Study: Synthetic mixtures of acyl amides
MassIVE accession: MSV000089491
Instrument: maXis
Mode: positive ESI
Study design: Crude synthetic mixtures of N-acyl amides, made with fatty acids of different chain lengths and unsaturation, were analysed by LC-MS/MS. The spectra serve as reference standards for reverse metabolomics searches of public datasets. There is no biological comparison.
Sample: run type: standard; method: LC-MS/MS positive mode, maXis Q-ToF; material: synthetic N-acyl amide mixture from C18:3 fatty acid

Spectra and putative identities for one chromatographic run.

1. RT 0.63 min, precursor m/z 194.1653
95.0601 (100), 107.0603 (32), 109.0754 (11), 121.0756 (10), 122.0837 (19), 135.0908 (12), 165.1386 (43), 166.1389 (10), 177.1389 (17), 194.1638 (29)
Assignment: C11H20N3+; most likely C11H19N3 as [M+H]+. No structure assigned. Class: Imidazopiperidines. (p = 0.95).
Candidates for C11H19N3 [M+H]+, with the chance of each: CC(C)CCC1NCCc2[nH]cnc21 0.19; CC(C)C(C)C1NCCc2[nH]cnc21 0.12; 4-pentyl-4,5,6,7-tetrahydro-1H-imidazo[4,5-c]pyridine, CCCCCC1NCCc2[nH]cnc21 0.09; 4-pentan-2-yl-4,5,6,7-tetrahydro-1H-imidazo[4,5-c]pyridine, CCCC(C)C1NCCc2[nH]cnc21 0.09; not listed 0.51
Peaks: 194.1638 precursor; 177.1389 C11H17N2+ (loss of NH3); 165.1386 C10H17N2+ (loss of CH3N); 135.0908 C8H11N2+ (loss of C3H9N); 122.0837 C7H10N2+•; 121.0756 C7H9N2+ (loss of C4H11N); 109.0754 C6H9N2+ (loss of C5H11N); 107.0603 C6H7N2+ (loss of C5H13N); 95.0601 C5H7N2+ (loss of C6H13N)

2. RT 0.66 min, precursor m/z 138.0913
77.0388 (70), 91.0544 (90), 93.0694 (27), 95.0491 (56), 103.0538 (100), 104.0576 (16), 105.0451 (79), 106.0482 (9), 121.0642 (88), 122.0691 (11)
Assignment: Tentative: Tyramine (C8H11NO, [M+H]+), c1cc(CCN)ccc1O, or a close isomer. Could also be m-Tyramine (NCCc1cccc(O)c1). Class: Benzene and substituted derivatives.
Peaks: 121.0642 C8H9O+ (loss of NH3); 103.0538 C8H7+ (loss of H2O + NH3); 95.0491 C6H7O+ (loss of C2H5N); 93.0694 C7H9+ (loss of CH3NO); 91.0544 C7H7+ (loss of CH5NO); 77.0388 C6H5+ (loss of C2H7NO)

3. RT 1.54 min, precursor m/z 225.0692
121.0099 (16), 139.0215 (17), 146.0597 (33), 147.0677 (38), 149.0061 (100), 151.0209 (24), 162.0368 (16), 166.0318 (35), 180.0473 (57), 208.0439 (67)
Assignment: C10H13N2O2S+; most likely C10H12N2O2S as [M+H]+. No structure assigned. (p = 0.93).
Candidates for C10H12N2O2S [M+H]+, with the chance of each: NCCc1cc(O)c2c(c1)SCC(=O)N2 (in silico) 0.06; NCCc1cc(O)c2c(c1)SC(=O)CN2 (in silico) 0.04; NCCc1ccc(O)c2c1SC(C=O)N2 0.03; NCCc1ccc(O)c2c1SCC(=O)N2 (in silico) 0.03; not listed 0.84
Peaks: 180.0473 C9H10NOS+ (loss of CH3NO); 166.0318 C8H8NOS+ (loss of C2H5NO); 162.0368 C9H8NS+ (loss of CH5NO2); 151.0209 C8H7OS+ (loss of C2H6N2O); 149.0061 C8H5OS+ (loss of C2H8N2O); 147.0677 C9H9NO+•; 146.0597 C9H8NO+ (loss of CH5NOS); 139.0215 C7H7OS+ (loss of C3H6N2O); 121.0099 C7H5S+

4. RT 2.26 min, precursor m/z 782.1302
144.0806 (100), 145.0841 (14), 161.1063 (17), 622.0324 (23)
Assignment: Unassigned.

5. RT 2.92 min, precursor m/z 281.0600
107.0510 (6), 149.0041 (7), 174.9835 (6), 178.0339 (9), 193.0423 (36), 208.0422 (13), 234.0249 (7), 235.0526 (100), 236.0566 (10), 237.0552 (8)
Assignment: C12H13N2O4S+; most likely C12H12N2O4S as [M+H]+. No structure assigned. (p = 0.90).
Peaks: 235.0526 C11H11N2O2S+ (loss of CH2O2); 208.0422 C10H10NO2S+ (loss of C2H3NO2); 193.0423 C9H9N2OS+ (loss of C3H4O3)

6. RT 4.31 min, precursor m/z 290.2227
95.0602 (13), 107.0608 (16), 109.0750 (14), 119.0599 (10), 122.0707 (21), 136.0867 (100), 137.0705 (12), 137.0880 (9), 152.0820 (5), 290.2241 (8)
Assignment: Tentative composition C17H28N3O+. (p = 0.87).
Peaks: 290.2241 precursor; 152.0820 C7H10N3O+; 137.0705 C7H9N2O+; 136.0867 C7H10N3+; 122.0707 C6H8N3+; 119.0599 C7H7N2+; 109.0750 C6H9N2+; 107.0608 C6H7N2+; 95.0602 C5H7N2+

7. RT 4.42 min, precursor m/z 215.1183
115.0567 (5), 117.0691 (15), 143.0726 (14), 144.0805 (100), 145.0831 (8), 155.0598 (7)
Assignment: C13H15N2O+; most likely C13H14N2O as [M+H]+. No structure assigned. Class: Indoles and derivatives. (p = 0.98).
Candidates for C13H14N2O [M+H]+, with the chance of each: C3 1 N-Acyl Tryptamine, C=CC(=O)NCCc1c[nH]c2ccccc12 0.13; not listed 0.87
Peaks: 155.0598 C10H7N2+ (loss of C3H8O); 144.0805 C10H10N+ (loss of C3H5NO); 143.0726 C10H9N+•; 117.0691 C9H9+ (loss of C4H6N2O)

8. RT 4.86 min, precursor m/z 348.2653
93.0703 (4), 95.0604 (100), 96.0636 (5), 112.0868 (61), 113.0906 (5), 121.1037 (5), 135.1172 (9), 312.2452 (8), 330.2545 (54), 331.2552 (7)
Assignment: C20H34N3O2+; most likely C20H33N3O2 as [M+H]+. No structure assigned. (p = 0.78).
Peaks: 330.2545 C20H32N3O+ (loss of H2O); 135.1172 C10H15+; 112.0868 C5H10N3+; 95.0604 C5H7N2+; 93.0703 C7H9+

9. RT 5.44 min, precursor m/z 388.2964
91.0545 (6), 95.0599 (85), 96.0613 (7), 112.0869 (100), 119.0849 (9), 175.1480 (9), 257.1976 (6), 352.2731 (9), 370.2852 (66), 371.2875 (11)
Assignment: Ion formula C23H38N3O2+; adduct and structure open. Class: Fatty Acyls. (p = 0.99).
Peaks: 370.2852 C23H36N3O+ (loss of H2O); 352.2731 C23H34N3+ (loss of 2 H2O); 175.1480 C13H19+; 119.0849 C9H11+; 112.0869 C5H10N3+; 95.0599 C5H7N2+; 91.0545 C7H7+

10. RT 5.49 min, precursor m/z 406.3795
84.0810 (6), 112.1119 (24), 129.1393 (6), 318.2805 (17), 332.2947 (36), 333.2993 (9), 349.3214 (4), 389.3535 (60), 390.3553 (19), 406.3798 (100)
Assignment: [M+H]+ of FA 18:3 amide of spermidine, C25H47N3O; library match, given at the level the spectrum supports. Class: N-acyl amide.
Peaks: 406.3798 precursor; 389.3535 C25H45N2O+ (loss of NH3); 349.3214 C22H41N2O+ (loss of C3H7N); 332.2947 C22H38NO+ (loss of C3H10N2); 129.1393 C7H17N2+; 112.1119 C7H14N+; 84.0810 C5H10N+

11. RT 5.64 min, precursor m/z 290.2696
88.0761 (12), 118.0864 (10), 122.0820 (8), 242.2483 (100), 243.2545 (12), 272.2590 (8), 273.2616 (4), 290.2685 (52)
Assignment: C16H36NO3+; most likely C16H35NO3 as [M+H]+. No structure assigned. Class: Organonitrogen compounds. (p = 0.81).
Candidates for C16H35NO3 [M+H]+, with the chance of each: N,N-bis(2-hydroxyethyl)dodecan-1-amine oxide, CCCCCCCCCCCC[N+]([O-])(CCO)CCO 0.46; not listed 0.54
Peaks: 290.2685 precursor; 272.2590 C16H34NO2+ (loss of H2O); 242.2483 C15H32NO+ (loss of CH4O2); 118.0864 C5H12NO2+; 88.0761 C4H10NO+

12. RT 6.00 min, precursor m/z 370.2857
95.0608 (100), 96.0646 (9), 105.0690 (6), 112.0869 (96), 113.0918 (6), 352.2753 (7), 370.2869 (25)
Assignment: C23H36N3O+; most likely C23H35N3O as [M+H]+. No structure assigned. Class: Fatty Acyls. (p = 0.74).
Peaks: 370.2869 precursor; 352.2753 C23H34N3+ (loss of H2O); 112.0869 C5H10N3+; 105.0690 C8H9+; 95.0608 C5H7N2+

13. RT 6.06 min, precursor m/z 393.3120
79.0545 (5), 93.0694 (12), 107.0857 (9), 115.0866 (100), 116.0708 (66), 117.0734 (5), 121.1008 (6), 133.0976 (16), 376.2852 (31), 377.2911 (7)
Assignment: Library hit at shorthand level: FA 18:3 amide of ornithine | C23H40N2O3 | [M+H]+. Double-bond position and branching are not determined. (N-acyl amide).
Peaks: 376.2852 C23H38NO3+ (loss of NH3); 133.0976 C5H13N2O2+; 121.1008 C9H13+; 116.0708 C5H10NO2+; 115.0866 C5H11N2O+; 107.0857 C8H11+; 93.0694 C7H9+; 79.0545 C6H7+

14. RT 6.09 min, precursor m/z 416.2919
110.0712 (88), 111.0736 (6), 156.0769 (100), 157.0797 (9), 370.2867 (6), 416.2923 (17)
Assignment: C24H38N3O3+; most likely C24H37N3O3 as [M+H]+. No structure assigned. Class: Carboxylic acids and derivatives. (p = 0.98).
Peaks: 416.2923 precursor; 156.0769 C6H10N3O2+; 110.0712 C5H8N3+

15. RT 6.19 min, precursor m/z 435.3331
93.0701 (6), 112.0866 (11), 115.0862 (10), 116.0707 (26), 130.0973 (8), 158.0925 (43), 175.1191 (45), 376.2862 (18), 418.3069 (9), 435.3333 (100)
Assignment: C24H43N4O3+; most likely C24H42N4O3 as [M+H]+. No structure assigned. Class: Carboxylic acids and derivatives. (p = 0.97).
Peaks: 435.3333 precursor; 418.3069 C24H40N3O3+ (loss of NH3); 175.1191 C6H15N4O2+; 158.0925 C6H12N3O2+; 130.0973 C5H12N3O+; 116.0707 C5H10NO2+; 115.0862 C5H11N2O+; 112.0866 C5H10N3+; 93.0701 C7H9+

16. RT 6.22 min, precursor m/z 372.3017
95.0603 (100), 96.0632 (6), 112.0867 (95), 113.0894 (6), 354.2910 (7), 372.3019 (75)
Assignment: Ion formula C23H38N3O+; adduct and structure open. Class: Fatty Acyls. (p = 1.00).
Peaks: 372.3019 precursor; 354.2910 C23H36N3+ (loss of H2O); 112.0867 C5H10N3+; 95.0603 C5H7N2+

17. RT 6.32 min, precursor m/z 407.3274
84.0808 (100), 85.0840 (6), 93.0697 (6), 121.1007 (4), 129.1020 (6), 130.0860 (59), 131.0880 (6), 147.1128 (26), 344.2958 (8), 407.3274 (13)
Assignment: Ion formula C24H43N2O3+; adduct and structure open. (p = 1.00).
Peaks: 407.3274 precursor; 147.1128 C6H15N2O2+; 130.0860 C6H12NO2+; 129.1020 C6H13N2O+; 121.1007 C9H13+; 93.0697 C7H9+; 84.0808 C5H10N+

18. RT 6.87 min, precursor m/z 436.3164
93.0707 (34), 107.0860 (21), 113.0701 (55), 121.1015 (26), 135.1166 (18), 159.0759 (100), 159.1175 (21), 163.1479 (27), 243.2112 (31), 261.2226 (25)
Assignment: C24H42N3O4+; most likely C24H41N3O4 as [M+H]+. No structure assigned. Class: Carboxylic acids and derivatives. (p = 0.91).
Peaks: 243.2112 C18H27+; 163.1479 C12H19+; 159.1175 C12H15+; 159.0759 C6H11N2O3+; 135.1166 C10H15+; 121.1015 C9H13+; 113.0701 C5H9N2O+; 107.0860 C8H11+; 93.0707 C7H9+

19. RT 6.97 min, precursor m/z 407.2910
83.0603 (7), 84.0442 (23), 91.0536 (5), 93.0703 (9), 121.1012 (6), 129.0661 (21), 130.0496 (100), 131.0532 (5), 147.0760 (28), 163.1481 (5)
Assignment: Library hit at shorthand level: FA 18:3 amide of glutamine | C23H38N2O4 | [M+H]+. (N-acyl amide).
Peaks: 163.1481 C12H19+; 147.0760 C5H11N2O3+; 130.0496 C5H8NO3+; 129.0661 C5H9N2O2+; 121.1012 C9H13+; 93.0703 C7H9+; 91.0536 C7H7+; 84.0442 C4H6NO+; 83.0603 C4H7N2+

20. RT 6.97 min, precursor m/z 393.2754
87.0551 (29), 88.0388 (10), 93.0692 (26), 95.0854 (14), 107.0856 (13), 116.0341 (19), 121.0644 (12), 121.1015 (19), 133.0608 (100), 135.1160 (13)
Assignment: C22H37N2O4+; most likely C22H36N2O4 as [M+H]+. No structure assigned. Class: Carboxylic acids and derivatives. (p = 0.96).
Peaks: 135.1160 C10H15+; 133.0608 C4H9N2O3+; 121.1015 C9H13+; 121.0644 C8H9O+; 116.0341 C4H6NO3+; 107.0856 C8H11+; 95.0854 C7H11+; 93.0692 C7H9+; 88.0388 C3H6NO2+; 87.0551 C3H7N2O+

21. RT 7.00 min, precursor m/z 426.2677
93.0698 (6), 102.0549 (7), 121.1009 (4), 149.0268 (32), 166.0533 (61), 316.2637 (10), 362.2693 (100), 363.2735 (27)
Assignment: C23H40NO4S+; most likely C23H39NO4S as [M+H]+. No structure assigned. Class: Carboxylic acids and derivatives. (p = 0.99).
Peaks: 362.2693 C22H36NO3+ (loss of CH4OS); 316.2637 C21H34NO+; 166.0533 C5H12NO3S+; 149.0268 C5H9O3S+; 121.1009 C9H13+; 102.0549 C4H8NO2+; 93.0698 C7H9+

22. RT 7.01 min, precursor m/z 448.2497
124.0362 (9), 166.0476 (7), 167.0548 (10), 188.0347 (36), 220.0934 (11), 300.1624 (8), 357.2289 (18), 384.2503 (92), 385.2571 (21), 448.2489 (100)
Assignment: C23H39NNaO4S+; most likely C23H39NO4S as [M+Na]+. No structure assigned. Class: Carboxylic acids and derivatives. Another ion of the same compound would help confirm this. (p = 0.92).
Peaks: 448.2489 precursor; 385.2571 C22H36NNaO3+•; 384.2503 C22H35NNaO3+ (loss of CH4OS); 300.1624 C15H26NO3S+; 220.0934 C10H15NNaO3+; 166.0476 C6H9NNaO3+; 124.0362 C4H7NNaO2+

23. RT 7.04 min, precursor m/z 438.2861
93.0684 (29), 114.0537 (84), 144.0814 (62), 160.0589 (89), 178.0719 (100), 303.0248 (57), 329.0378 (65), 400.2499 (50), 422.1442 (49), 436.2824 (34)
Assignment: No confident match or formula.

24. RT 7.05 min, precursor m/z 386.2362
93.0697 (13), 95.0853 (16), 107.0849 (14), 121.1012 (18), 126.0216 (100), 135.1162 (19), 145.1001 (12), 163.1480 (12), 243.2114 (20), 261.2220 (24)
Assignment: Ion formula C20H36NO4S+; adduct and structure open. Class: Fatty Acyls. (p = 1.00).
Peaks: 163.1480 C12H19+; 145.1001 C11H13+; 135.1162 C10H15+; 126.0216 C2H8NO3S+; 121.1012 C9H13+; 107.0849 C8H11+; 95.0853 C7H11+; 93.0697 C7H9+

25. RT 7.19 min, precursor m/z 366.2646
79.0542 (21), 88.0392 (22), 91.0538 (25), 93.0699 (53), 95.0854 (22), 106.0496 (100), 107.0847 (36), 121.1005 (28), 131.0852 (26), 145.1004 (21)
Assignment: C21H35NO4, seen as [M+H]+: FA 18:3 amide of serine. Compound class: N-acyl amide.
Peaks: 145.1004 C11H13+; 131.0852 C10H11+; 121.1005 C9H13+; 107.0847 C8H11+; 106.0496 C3H8NO3+; 95.0854 C7H11+; 93.0699 C7H9+; 91.0538 C7H7+; 88.0392 C3H6NO2+; 79.0542 C6H7+

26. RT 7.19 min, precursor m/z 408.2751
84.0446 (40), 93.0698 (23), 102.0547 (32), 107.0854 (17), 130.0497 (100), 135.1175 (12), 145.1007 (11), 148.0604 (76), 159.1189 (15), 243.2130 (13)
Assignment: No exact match. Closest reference: FA 20:3 amide of glutamic acid ([M+H]+ 436.3057), shifted by -28.0313 (-C2H4). So [M+H]+ of C23H37NO5. Reads as C2H4 fewer (chain two carbons shorter).
Peaks: 148.0604 C5H10NO4+; 145.1007 C11H13+; 135.1175 C10H15+; 130.0497 C5H8NO3+; 107.0854 C8H11+; 102.0547 C4H8NO2+; 93.0698 C7H9+; 84.0446 C4H6NO+

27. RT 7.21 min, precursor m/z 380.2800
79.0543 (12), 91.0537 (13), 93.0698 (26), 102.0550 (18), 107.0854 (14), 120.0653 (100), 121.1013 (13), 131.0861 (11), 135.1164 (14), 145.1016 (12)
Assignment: Lipid FA 18:3 amide of threonine (C22H37NO4, [M+H]+), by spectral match. Compound class: N-acyl amide.
Peaks: 145.1016 C11H13+; 135.1164 C10H15+; 131.0861 C10H11+; 121.1013 C9H13+; 120.0653 C4H10NO3+; 107.0854 C8H11+; 102.0550 C4H8NO2+; 93.0698 C7H9+; 91.0537 C7H7+; 79.0543 C6H7+

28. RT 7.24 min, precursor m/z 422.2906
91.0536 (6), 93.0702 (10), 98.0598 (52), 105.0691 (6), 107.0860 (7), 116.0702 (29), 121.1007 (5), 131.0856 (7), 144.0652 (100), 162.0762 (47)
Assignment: C24H40NO5+; most likely C24H39NO5 as [M+H]+. No structure assigned. Class: Carboxylic acids and derivatives. (p = 0.97).
Peaks: 162.0762 C6H12NO4+; 144.0652 C6H10NO3+; 131.0856 C10H11+; 121.1007 C9H13+; 116.0702 C5H10NO2+; 107.0860 C8H11+; 105.0691 C8H9+; 98.0598 C5H8NO+; 93.0702 C7H9+; 91.0536 C7H7+

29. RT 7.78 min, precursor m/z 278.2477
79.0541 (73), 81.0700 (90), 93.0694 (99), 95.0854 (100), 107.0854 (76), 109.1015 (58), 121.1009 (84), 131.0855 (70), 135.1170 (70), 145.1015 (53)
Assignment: Ion formula C18H32NO+; adduct and structure open. (p = 0.96).
Peaks: 145.1015 C11H13+; 135.1170 C10H15+; 131.0855 C10H11+; 121.1009 C9H13+; 109.1015 C8H13+; 107.0854 C8H11+; 95.0854 C7H11+; 93.0694 C7H9+; 81.0700 C6H9+; 79.0541 C6H7+

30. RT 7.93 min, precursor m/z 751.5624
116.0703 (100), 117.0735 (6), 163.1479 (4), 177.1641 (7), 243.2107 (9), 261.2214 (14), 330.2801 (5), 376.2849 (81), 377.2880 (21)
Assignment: Ion formula C46H75N2O6+; adduct and structure open. Class: Carboxylic acids and derivatives. (p = 0.98).
Peaks: 376.2849 C23H38NO3+; 261.2214 C18H29O+; 243.2107 C18H27+; 177.1641 C13H21+; 163.1479 C12H19+; 116.0703 C5H10NO2+

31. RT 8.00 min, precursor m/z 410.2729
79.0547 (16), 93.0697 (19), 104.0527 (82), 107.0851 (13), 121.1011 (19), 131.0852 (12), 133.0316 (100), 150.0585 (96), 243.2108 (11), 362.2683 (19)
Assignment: C23H40NO3S+; most likely C23H39NO3S as [M+H]+. No structure assigned. Class: Carboxylic acids and derivatives. (p = 0.98).
Peaks: 362.2683 C22H36NO3+ (loss of CH4S); 243.2108 C18H27+; 150.0585 C5H12NO2S+; 133.0316 C5H9O2S+; 131.0852 C10H11+; 121.1011 C9H13+; 107.0851 C8H11+; 104.0527 C4H10NS+; 93.0697 C7H9+; 79.0547 C6H7+

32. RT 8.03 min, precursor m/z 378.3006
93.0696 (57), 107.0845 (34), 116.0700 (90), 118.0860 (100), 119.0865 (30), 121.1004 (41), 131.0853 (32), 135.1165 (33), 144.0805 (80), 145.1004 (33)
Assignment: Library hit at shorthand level: FA 18:3 amide of valine | C23H39NO3 | [M+H]+. Belongs to N-acyl amide.
Peaks: 145.1004 C11H13+; 135.1165 C10H15+; 131.0853 C10H11+; 121.1004 C9H13+; 118.0860 C5H12NO2+; 116.0700 C5H10NO2+; 107.0845 C8H11+; 93.0696 C7H9+

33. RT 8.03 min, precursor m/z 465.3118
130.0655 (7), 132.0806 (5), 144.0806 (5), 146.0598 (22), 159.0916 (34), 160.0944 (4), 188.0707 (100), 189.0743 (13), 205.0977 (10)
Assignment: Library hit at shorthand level: FA 18:3 amide of tryptophan | C29H40N2O3 | [M+H]+. The chain is known only by its carbons and double bonds. Compound class: N-acyl amide.
Peaks: 205.0977 C11H13N2O2+; 188.0707 C11H10NO2+; 159.0916 C10H11N2+; 146.0598 C9H8NO+; 144.0806 C10H10N+; 132.0806 C9H10N+; 130.0655 C9H8N+

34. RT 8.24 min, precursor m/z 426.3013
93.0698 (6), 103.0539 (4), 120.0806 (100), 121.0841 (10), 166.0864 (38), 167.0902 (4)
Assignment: C27H40NO3+; most likely C27H39NO3 as [M+H]+. No structure assigned. Class: Carboxylic acids and derivatives. (p = 0.98).
Peaks: 166.0864 C9H12NO2+; 120.0806 C8H10N+; 103.0539 C8H7+; 93.0698 C7H9+

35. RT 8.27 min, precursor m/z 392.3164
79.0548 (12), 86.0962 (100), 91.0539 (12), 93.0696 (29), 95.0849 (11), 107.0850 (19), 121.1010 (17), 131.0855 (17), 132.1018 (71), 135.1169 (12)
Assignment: C24H42NO3+; most likely C24H41NO3 as [M+H]+. No structure assigned. Class: Carboxylic acids and derivatives. (p = 0.96).
Peaks: 135.1169 C10H15+; 132.1018 C6H14NO2+; 131.0855 C10H11+; 121.1010 C9H13+; 107.0850 C8H11+; 95.0849 C7H11+; 93.0696 C7H9+; 91.0539 C7H7+; 86.0962 C5H12N+; 79.0548 C6H7+

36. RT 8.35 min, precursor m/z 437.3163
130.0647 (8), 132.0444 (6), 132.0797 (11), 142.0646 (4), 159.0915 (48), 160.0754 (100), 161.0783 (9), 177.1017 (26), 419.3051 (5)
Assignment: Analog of FA 18:3 amide of tryptophan; mass difference -27.9949, -CO. Formula C28H40N2O2, [M+H]+. The scaffold is a hypothesis.
Peaks: 419.3051 C28H39N2O+ (loss of H2O); 177.1017 C10H13N2O+; 160.0754 C10H10NO+; 159.0915 C10H11N2+; 142.0646 C10H8N+; 132.0797 C9H10N+; 130.0647 C9H8N+

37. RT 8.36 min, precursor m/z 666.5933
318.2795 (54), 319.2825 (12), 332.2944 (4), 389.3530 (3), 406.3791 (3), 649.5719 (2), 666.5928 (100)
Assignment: Unknown.

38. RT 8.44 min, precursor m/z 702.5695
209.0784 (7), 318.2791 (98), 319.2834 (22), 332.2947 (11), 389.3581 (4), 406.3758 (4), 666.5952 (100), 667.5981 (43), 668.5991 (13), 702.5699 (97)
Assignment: Unassigned.

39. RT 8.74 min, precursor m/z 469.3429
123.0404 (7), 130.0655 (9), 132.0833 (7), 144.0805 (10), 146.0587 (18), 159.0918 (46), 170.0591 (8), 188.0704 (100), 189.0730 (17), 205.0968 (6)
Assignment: C29H45N2O3+; most likely C29H44N2O3 as [M+H]+. No structure assigned. Class: Carboxylic acids and derivatives. (p = 0.97).
Peaks: 205.0968 C11H13N2O2+; 188.0704 C11H10NO2+; 170.0591 C11H8NO+; 159.0918 C10H11N2+; 144.0805 C10H10N+; 130.0655 C9H8N+

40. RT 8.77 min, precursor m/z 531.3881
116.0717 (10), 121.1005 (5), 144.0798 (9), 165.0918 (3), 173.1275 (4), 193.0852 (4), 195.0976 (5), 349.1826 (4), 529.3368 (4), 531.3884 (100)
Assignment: Unassigned.

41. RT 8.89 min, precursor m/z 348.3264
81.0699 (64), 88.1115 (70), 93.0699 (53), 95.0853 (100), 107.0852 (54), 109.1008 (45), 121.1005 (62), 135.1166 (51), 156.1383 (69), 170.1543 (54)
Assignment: Ion formula C23H42NO+; adduct and structure open. Class: Fatty Acyls. (p = 1.00).
Peaks: 170.1543 C10H20NO+; 156.1383 C9H18NO+; 135.1166 C10H15+; 121.1005 C9H13+; 109.1008 C8H13+; 107.0852 C8H11+; 95.0853 C7H11+; 93.0699 C7H9+; 88.1115 C5H14N+; 81.0699 C6H9+
